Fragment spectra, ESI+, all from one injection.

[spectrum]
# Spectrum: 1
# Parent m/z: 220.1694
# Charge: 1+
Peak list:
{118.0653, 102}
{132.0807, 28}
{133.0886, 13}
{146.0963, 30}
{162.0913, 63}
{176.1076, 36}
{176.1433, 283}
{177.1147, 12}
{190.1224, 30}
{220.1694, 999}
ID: Ion C14H22NO+, likely [M+H]+ of C14H21NO; structure open. Energy setting: 27.5.
Possible structures for C14H21NO [M+H]+ (probability): 0.14 4-(4-butylphenyl)morpholine, CCCCc1ccc(N2CCOCC2)cc1; 0.05 4-[4-(2-methylpropyl)phenyl]morpholine, CC(C)Cc1ccc(N2CCOCC2)cc1; 0.04 4-[3-(2-methylpropyl)phenyl]morpholine, CC(C)Cc1cccc(N2CCOCC2)c1; 0.77 not listed
Assigned peaks: m/z 220.1694 precursor; m/z 190.1224 C12H16NO+; m/z 176.1433 C12H18N+; m/z 176.1076 C11H14NO+; m/z 162.0913 C10H12NO+; m/z 146.0963 C10H12N+; m/z 132.0807 C9H10N+; m/z 118.0653 C8H8N+

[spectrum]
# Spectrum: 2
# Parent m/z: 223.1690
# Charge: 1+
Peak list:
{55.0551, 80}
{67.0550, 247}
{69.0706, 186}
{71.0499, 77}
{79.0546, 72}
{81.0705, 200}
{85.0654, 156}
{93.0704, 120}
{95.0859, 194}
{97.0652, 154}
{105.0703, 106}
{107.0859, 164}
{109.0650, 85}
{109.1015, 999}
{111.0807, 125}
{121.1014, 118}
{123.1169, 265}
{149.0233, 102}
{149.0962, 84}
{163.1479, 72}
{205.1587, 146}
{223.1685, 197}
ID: Composition C14H23O2+; not identified further. Energy setting: 27.5.
Assigned peaks: m/z 223.1685 precursor; m/z 205.1587 C14H21O+; m/z 163.1479 C12H19+; m/z 149.0962 C10H13O+; m/z 123.1169 C9H15+; m/z 121.1014 C9H13+; m/z 111.0807 C7H11O+; m/z 109.1015 C8H13+; m/z 109.0650 C7H9O+; m/z 107.0859 C8H11+; m/z 105.0703 C8H9+; m/z 97.0652 C6H9O+; m/z 95.0859 C7H11+; m/z 93.0704 C7H9+; m/z 85.0654 C5H9O+; m/z 81.0705 C6H9+; m/z 79.0546 C6H7+; m/z 71.0499 C4H7O+; m/z 69.0706 C5H9+; m/z 67.0550 C5H7+; m/z 55.0551 C4H7+

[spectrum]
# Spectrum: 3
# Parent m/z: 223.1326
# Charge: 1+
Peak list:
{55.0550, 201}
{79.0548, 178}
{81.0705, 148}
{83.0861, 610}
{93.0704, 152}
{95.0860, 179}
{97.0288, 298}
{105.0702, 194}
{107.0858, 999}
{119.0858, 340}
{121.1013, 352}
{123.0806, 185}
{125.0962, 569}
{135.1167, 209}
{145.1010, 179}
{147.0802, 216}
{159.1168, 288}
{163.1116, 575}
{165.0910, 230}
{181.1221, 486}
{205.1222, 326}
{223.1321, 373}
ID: Composition C13H19O3+; not identified further. Energy setting: 27.5.
Assigned peaks: m/z 223.1321 precursor; m/z 205.1222 C13H17O2+; m/z 181.1221 C11H17O2+; m/z 165.0910 C10H13O2+; m/z 163.1116 C11H15O+; m/z 159.1168 C12H15+; m/z 147.0802 C10H11O+; m/z 145.1010 C11H13+; m/z 135.1167 C10H15+; m/z 125.0962 C8H13O+; m/z 123.0806 C8H11O+; m/z 121.1013 C9H13+; m/z 119.0858 C9H11+; m/z 107.0858 C8H11+; m/z 105.0702 C8H9+; m/z 97.0288 C5H5O2+; m/z 95.0860 C7H11+; m/z 93.0704 C7H9+; m/z 83.0861 C6H11+; m/z 81.0705 C6H9+; m/z 79.0548 C6H7+; m/z 55.0550 C4H7+

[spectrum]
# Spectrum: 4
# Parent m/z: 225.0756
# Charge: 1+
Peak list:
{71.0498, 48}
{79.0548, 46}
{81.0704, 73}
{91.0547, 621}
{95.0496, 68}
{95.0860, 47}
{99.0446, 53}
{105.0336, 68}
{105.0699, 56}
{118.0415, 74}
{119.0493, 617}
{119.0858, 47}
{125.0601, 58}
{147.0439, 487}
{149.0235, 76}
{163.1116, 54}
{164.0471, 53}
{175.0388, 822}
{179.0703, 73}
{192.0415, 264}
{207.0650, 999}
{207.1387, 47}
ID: C11H12O5, seen as [M+H]+. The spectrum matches Sinapic acid, COc1cc(C=CC(=O)O)cc(OC)c1O (MSI level 2). Energy setting: 27.5.
Assigned peaks: m/z 207.0650 C11H11O4+; m/z 192.0415 C10H8O4+•; m/z 179.0703 C10H11O3+; m/z 175.0388 C10H7O3+; m/z 149.0235 C8H5O3+; m/z 147.0439 C9H7O2+ coumaroyl acylium; m/z 119.0493 C8H7O+; m/z 105.0336 C7H5O+; m/z 95.0496 C6H7O+; m/z 91.0547 C7H7+ benzyl/tropylium

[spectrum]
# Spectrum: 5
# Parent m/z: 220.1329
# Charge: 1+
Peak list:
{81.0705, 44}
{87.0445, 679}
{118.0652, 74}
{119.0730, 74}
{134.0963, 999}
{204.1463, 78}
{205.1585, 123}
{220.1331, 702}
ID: Composition C13H18NO2+; not identified further. Energy setting: 27.5.
Assigned peaks: m/z 220.1331 precursor; m/z 134.0963 C9H12N+; m/z 118.0652 C8H8N+; m/z 87.0445 C4H7O2+; m/z 81.0705 C6H9+

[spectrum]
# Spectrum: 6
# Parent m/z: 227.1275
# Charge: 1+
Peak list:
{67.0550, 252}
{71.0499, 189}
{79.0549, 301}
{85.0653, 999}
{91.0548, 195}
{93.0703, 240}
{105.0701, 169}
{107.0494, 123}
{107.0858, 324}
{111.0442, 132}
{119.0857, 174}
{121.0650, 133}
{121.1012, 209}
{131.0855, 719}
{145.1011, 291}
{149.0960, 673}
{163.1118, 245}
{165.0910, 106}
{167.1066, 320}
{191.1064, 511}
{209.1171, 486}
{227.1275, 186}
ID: C12H18O4, [M+H]+: 12-hydroxyjasmonic acid or an isomer (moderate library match). O=C(O)CC1CCC(=O)C1CC=CCCO. Energy setting: 27.5.
Assigned peaks: m/z 227.1275 precursor; m/z 209.1171 C12H17O3+; m/z 191.1064 C12H15O2+; m/z 167.1066 C10H15O2+; m/z 165.0910 C10H13O2+; m/z 163.1118 C11H15O+; m/z 149.0960 C10H13O+; m/z 145.1011 C11H13+; m/z 131.0855 C10H11+; m/z 121.1012 C9H13+; m/z 121.0650 C8H9O+; m/z 119.0857 C9H11+; m/z 111.0442 C6H7O2+; m/z 107.0858 C8H11+; m/z 107.0494 C7H7O+; m/z 105.0701 C8H9+; m/z 93.0703 C7H9+; m/z 91.0548 C7H7+; m/z 85.0653 C5H9O+; m/z 79.0549 C6H7+

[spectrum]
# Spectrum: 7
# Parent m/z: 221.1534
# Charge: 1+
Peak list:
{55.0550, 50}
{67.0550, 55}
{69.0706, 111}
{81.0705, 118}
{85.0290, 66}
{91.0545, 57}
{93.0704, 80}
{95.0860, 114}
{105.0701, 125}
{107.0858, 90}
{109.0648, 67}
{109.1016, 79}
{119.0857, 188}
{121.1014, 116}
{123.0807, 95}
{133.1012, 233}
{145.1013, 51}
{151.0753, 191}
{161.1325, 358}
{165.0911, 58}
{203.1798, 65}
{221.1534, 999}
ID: Composition C14H21O2+; not identified further. Energy setting: 27.5.
Assigned peaks: m/z 221.1534 precursor; m/z 165.0911 C10H13O2+; m/z 161.1325 C12H17+; m/z 151.0753 C9H11O2+; m/z 145.1013 C11H13+; m/z 133.1012 C10H13+; m/z 123.0807 C8H11O+; m/z 121.1014 C9H13+; m/z 119.0857 C9H11+; m/z 109.1016 C8H13+; m/z 109.0648 C7H9O+; m/z 107.0858 C8H11+; m/z 105.0701 C8H9+; m/z 95.0860 C7H11+; m/z 93.0704 C7H9+; m/z 91.0545 C7H7+; m/z 85.0290 C4H5O2+; m/z 81.0705 C6H9+; m/z 69.0706 C5H9+; m/z 67.0550 C5H7+; m/z 55.0550 C4H7+

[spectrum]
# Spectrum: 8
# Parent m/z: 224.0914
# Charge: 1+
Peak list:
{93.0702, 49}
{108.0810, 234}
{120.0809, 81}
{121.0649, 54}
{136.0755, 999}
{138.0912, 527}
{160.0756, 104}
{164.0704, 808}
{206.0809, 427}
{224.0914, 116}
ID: Ion C11H14NO4+, likely [M+H]+ of C11H13NO4; structure open. Energy setting: 27.5.
Assigned peaks: m/z 224.0914 precursor; m/z 206.0809 C11H12NO3+; m/z 164.0704 C9H10NO2+; m/z 160.0756 C10H10NO+; m/z 138.0912 C8H12NO+; m/z 136.0755 C8H10NO+; m/z 121.0649 C8H9O+; m/z 120.0809 C8H10N+; m/z 108.0810 C7H10N+; m/z 93.0702 C7H9+

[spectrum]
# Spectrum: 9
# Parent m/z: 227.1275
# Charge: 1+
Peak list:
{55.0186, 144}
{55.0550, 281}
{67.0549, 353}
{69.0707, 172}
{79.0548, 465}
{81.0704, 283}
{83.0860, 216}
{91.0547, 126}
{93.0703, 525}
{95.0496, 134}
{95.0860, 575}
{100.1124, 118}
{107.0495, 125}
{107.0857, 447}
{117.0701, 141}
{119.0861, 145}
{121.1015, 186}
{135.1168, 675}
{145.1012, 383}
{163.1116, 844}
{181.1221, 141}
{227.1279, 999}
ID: Ion C12H19O4+, likely [M+H]+ of C12H18O4; structure open. Energy setting: 27.5.
Assigned peaks: m/z 227.1279 precursor; m/z 181.1221 C11H17O2+; m/z 163.1116 C11H15O+; m/z 145.1012 C11H13+; m/z 135.1168 C10H15+; m/z 121.1015 C9H13+; m/z 119.0861 C9H11+; m/z 117.0701 C9H9+; m/z 107.0857 C8H11+; m/z 107.0495 C7H7O+; m/z 95.0860 C7H11+; m/z 95.0496 C6H7O+; m/z 93.0703 C7H9+; m/z 91.0547 C7H7+; m/z 83.0860 C6H11+; m/z 81.0704 C6H9+; m/z 79.0548 C6H7+; m/z 69.0707 C5H9+; m/z 67.0549 C5H7+; m/z 55.0550 C4H7+; m/z 55.0186 C3H3O+

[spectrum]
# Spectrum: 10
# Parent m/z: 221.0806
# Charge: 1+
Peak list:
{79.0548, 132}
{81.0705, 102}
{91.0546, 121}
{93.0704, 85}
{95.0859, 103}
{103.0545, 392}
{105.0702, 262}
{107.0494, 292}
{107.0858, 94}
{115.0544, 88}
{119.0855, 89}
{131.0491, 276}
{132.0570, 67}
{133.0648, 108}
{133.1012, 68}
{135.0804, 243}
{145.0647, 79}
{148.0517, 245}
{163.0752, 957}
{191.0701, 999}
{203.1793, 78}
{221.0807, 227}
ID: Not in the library, but it fragments like 6-hydroxy-8-methoxy-3-methyl-3,4-dihydroisocoumarin (COc1cc(O)cc2c1C(=O)OC(C)C2) offset by +12.0000 = +C. That gives C12H12O4 ([M+H]+). The link is tentative. Energy setting: 27.5.
Assigned peaks: m/z 221.0807 precursor; m/z 191.0701 C11H11O3+; m/z 163.0752 C10H11O2+; m/z 148.0517 C9H8O2+•; m/z 145.0647 C10H9O+; m/z 135.0804 C9H11O+; m/z 133.0648 C9H9O+; m/z 131.0491 C9H7O+; m/z 115.0544 C9H7+; m/z 107.0494 C7H7O+; m/z 105.0702 C8H9+; m/z 103.0545 C8H7+; m/z 91.0546 C7H7+; m/z 79.0548 C6H7+

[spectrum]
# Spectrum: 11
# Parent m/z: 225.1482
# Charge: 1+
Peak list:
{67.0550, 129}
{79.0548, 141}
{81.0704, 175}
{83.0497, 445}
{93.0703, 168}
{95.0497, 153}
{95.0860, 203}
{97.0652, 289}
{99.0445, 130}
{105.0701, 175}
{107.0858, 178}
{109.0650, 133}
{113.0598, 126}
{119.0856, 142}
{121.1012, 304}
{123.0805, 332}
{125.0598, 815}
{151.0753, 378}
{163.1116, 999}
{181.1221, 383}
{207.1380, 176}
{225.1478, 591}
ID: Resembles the [M+H]+ spectrum of Walleminone (C=C1CC(O)C(O)C(C)C(=O)CC2C1CC2(C)C, m/z 253.1798); the precursor differs by -C2H4. So [M+H]+ of C13H20O3. The link is tentative. Energy setting: 27.5.
Assigned peaks: m/z 225.1478 precursor; m/z 207.1380 C13H19O2+; m/z 181.1221 C11H17O2+; m/z 163.1116 C11H15O+; m/z 151.0753 C9H11O2+; m/z 125.0598 C7H9O2+; m/z 123.0805 C8H11O+; m/z 121.1012 C9H13+; m/z 119.0856 C9H11+; m/z 109.0650 C7H9O+; m/z 107.0858 C8H11+; m/z 105.0701 C8H9+; m/z 97.0652 C6H9O+; m/z 95.0860 C7H11+; m/z 95.0497 C6H7O+; m/z 93.0703 C7H9+; m/z 83.0497 C5H7O+; m/z 81.0704 C6H9+; m/z 79.0548 C6H7+; m/z 67.0550 C5H7+

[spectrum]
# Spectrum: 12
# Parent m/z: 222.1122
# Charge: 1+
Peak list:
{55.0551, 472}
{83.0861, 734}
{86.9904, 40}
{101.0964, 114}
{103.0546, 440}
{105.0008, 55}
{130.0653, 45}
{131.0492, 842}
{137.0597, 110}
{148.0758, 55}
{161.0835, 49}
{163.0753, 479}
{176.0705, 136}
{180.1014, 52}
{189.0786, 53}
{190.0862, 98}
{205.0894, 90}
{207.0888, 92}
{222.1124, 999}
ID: Composition C12H16NO3+; not identified further. Energy setting: 27.5.
Assigned peaks: m/z 222.1124 precursor; m/z 207.0888 C11H13NO3+•; m/z 190.0862 C11H12NO2+; m/z 180.1014 C10H14NO2+; m/z 176.0705 C10H10NO2+; m/z 163.0753 C10H11O2+; m/z 148.0758 C9H10NO+; m/z 137.0597 C8H9O2+; m/z 131.0492 C9H7O+; m/z 130.0653 C9H8N+; m/z 103.0546 C8H7+; m/z 101.0964 C6H13O+; m/z 83.0861 C6H11+; m/z 55.0551 C4H7+

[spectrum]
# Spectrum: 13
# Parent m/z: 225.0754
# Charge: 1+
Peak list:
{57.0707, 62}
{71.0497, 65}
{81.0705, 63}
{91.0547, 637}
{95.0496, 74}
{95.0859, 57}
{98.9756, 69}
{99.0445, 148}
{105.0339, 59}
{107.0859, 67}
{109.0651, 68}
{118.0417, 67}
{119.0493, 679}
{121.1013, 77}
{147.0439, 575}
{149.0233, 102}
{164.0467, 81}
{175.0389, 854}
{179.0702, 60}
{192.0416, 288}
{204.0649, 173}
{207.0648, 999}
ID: Tentative: Sinapic acid (C11H12O5, [M+H]+), COc1cc(C=CC(=O)O)cc(OC)c1O, or a close isomer. Energy setting: 27.5.
Assigned peaks: m/z 207.0648 C11H11O4+; m/z 192.0416 C10H8O4+•; m/z 179.0702 C10H11O3+; m/z 175.0389 C10H7O3+; m/z 149.0233 C8H5O3+; m/z 147.0439 C9H7O2+; m/z 119.0493 C8H7O+; m/z 95.0496 C6H7O+; m/z 91.0547 C7H7+

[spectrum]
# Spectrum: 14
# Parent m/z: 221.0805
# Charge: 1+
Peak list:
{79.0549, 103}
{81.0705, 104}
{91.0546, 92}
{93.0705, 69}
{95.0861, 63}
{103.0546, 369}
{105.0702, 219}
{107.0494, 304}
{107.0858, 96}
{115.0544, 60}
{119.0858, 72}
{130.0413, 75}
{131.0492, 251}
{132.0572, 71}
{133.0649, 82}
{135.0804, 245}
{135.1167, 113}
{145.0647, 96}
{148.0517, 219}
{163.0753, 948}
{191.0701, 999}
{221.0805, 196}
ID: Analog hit: 6-hydroxy-8-methoxy-3-methyl-3,4-dihydroisocoumarin | COc1cc(O)cc2c1C(=O)OC(C)C2 | [M+H]+ | delta +12.0000 | +C. Likely C12H12O4, observed as [M+H]+. The link is tentative. Energy setting: 27.5.
Assigned peaks: m/z 221.0805 precursor; m/z 191.0701 C11H11O3+; m/z 163.0753 C10H11O2+; m/z 148.0517 C9H8O2+•; m/z 145.0647 C10H9O+; m/z 135.0804 C9H11O+; m/z 133.0649 C9H9O+; m/z 131.0492 C9H7O+; m/z 115.0544 C9H7+; m/z 107.0494 C7H7O+; m/z 105.0702 C8H9+; m/z 103.0546 C8H7+; m/z 91.0546 C7H7+; m/z 79.0549 C6H7+

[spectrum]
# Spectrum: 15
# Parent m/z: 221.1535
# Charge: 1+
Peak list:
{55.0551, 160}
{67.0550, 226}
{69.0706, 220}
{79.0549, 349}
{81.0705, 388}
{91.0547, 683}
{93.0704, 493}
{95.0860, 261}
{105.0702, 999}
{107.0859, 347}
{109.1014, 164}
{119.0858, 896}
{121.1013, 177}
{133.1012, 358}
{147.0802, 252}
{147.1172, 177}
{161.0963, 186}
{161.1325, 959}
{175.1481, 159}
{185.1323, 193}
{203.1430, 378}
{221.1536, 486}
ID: Composition C14H21O2+; not identified further. Energy setting: 27.5.
Assigned peaks: m/z 221.1536 precursor; m/z 203.1430 C14H19O+; m/z 185.1323 C14H17+; m/z 175.1481 C13H19+; m/z 161.1325 C12H17+; m/z 161.0963 C11H13O+; m/z 147.1172 C11H15+; m/z 147.0802 C10H11O+; m/z 133.1012 C10H13+; m/z 121.1013 C9H13+; m/z 119.0858 C9H11+; m/z 109.1014 C8H13+; m/z 107.0859 C8H11+; m/z 105.0702 C8H9+; m/z 95.0860 C7H11+; m/z 93.0704 C7H9+; m/z 91.0547 C7H7+; m/z 81.0705 C6H9+; m/z 79.0549 C6H7+; m/z 69.0706 C5H9+; m/z 67.0550 C5H7+; m/z 55.0551 C4H7+

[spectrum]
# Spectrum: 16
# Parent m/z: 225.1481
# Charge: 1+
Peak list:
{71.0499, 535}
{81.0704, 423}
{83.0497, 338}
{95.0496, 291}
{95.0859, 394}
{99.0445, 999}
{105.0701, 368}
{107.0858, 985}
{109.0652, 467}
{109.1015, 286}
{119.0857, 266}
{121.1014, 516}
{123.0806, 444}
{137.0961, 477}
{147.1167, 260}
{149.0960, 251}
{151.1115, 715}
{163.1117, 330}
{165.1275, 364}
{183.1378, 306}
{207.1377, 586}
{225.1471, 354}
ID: Composition C13H21O3+; not identified further. Energy setting: 27.5.
Assigned peaks: m/z 225.1471 precursor; m/z 207.1377 C13H19O2+; m/z 183.1378 C11H19O2+; m/z 165.1275 C11H17O+; m/z 163.1117 C11H15O+; m/z 151.1115 C10H15O+; m/z 149.0960 C10H13O+; m/z 147.1167 C11H15+; m/z 137.0961 C9H13O+; m/z 123.0806 C8H11O+; m/z 121.1014 C9H13+; m/z 119.0857 C9H11+; m/z 109.1015 C8H13+; m/z 109.0652 C7H9O+; m/z 107.0858 C8H11+; m/z 105.0701 C8H9+; m/z 99.0445 C5H7O2+; m/z 95.0859 C7H11+; m/z 95.0496 C6H7O+; m/z 83.0497 C5H7O+; m/z 81.0704 C6H9+; m/z 71.0499 C4H7O+

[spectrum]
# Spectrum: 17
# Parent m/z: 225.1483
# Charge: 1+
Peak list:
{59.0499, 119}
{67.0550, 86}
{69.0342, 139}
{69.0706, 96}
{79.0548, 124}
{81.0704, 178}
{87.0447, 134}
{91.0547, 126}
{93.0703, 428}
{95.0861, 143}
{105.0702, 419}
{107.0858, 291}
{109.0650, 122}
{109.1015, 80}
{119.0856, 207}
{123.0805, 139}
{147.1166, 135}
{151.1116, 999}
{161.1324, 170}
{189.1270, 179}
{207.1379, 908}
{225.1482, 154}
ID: Ion C13H21O3+, likely [M+H]+ of C13H20O3; structure open. Energy setting: 27.5.
Assigned peaks: m/z 225.1482 precursor; m/z 207.1379 C13H19O2+; m/z 189.1270 C13H17O+; m/z 161.1324 C12H17+; m/z 151.1116 C10H15O+; m/z 147.1166 C11H15+; m/z 123.0805 C8H11O+; m/z 119.0856 C9H11+; m/z 109.1015 C8H13+; m/z 109.0650 C7H9O+; m/z 107.0858 C8H11+; m/z 105.0702 C8H9+; m/z 95.0861 C7H11+; m/z 93.0703 C7H9+; m/z 91.0547 C7H7+; m/z 87.0447 C4H7O2+; m/z 81.0704 C6H9+; m/z 79.0548 C6H7+; m/z 69.0706 C5H9+; m/z 69.0342 C4H5O+; m/z 67.0550 C5H7+; m/z 59.0499 C3H7O+

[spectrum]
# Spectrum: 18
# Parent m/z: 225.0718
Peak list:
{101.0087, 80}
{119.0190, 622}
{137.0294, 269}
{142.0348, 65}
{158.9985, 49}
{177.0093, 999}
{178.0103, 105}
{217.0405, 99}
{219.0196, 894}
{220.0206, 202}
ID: No confident match or formula. Energy setting: 27.5.

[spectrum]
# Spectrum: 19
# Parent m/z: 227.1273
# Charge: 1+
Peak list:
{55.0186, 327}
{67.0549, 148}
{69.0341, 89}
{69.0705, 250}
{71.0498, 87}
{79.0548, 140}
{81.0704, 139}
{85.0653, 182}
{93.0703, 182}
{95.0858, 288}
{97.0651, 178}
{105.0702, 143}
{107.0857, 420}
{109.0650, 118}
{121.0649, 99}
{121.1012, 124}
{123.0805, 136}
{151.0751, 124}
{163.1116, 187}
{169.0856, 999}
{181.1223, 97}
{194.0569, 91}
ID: Ion C12H19O4+, likely [M+H]+ of C12H18O4; structure open. Energy setting: 27.5.
Assigned peaks: m/z 181.1223 C11H17O2+; m/z 169.0856 C9H13O3+; m/z 163.1116 C11H15O+; m/z 151.0751 C9H11O2+; m/z 123.0805 C8H11O+; m/z 121.1012 C9H13+; m/z 121.0649 C8H9O+; m/z 109.0650 C7H9O+; m/z 107.0857 C8H11+; m/z 105.0702 C8H9+; m/z 97.0651 C6H9O+; m/z 95.0858 C7H11+; m/z 93.0703 C7H9+; m/z 85.0653 C5H9O+; m/z 81.0704 C6H9+; m/z 79.0548 C6H7+; m/z 71.0498 C4H7O+; m/z 69.0705 C5H9+; m/z 69.0341 C4H5O+; m/z 67.0549 C5H7+; m/z 55.0186 C3H3O+

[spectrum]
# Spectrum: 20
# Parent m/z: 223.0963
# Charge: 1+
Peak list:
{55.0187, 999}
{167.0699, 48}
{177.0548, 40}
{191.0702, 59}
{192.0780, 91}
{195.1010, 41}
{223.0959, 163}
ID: Ion C12H15O4+, likely [M+H]+ of C12H14O4; structure open. Energy setting: 27.5.
Possible structures for C12H14O4 [M+H]+ (probability): 0.15 3,4,5-trimethoxycinnamic aldehyde, COc1cc(C=CC=O)cc(OC)c1OC; 0.10 Apiole, C=CCc1cc(OC)c2c(c1OC)OCO2; 0.07 4-prop-2-enoyloxyhexa-1,5-dien-3-yl prop-2-enoate, C=CC(=O)OC(C=C)C(C=C)OC(=O)C=C; 0.68 not listed
Assigned peaks: m/z 223.0959 precursor; m/z 195.1010 C11H15O3+; m/z 191.0702 C11H11O3+; m/z 177.0548 C10H9O3+; m/z 167.0699 C9H11O3+; m/z 55.0187 C3H3O+

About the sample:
Source given for the study: Oenanthe javanica
Mass spectrometer: Q Exactive
Data set: Reference metabolome of Oenanthe javanica, several tissues, redundant spectra removed
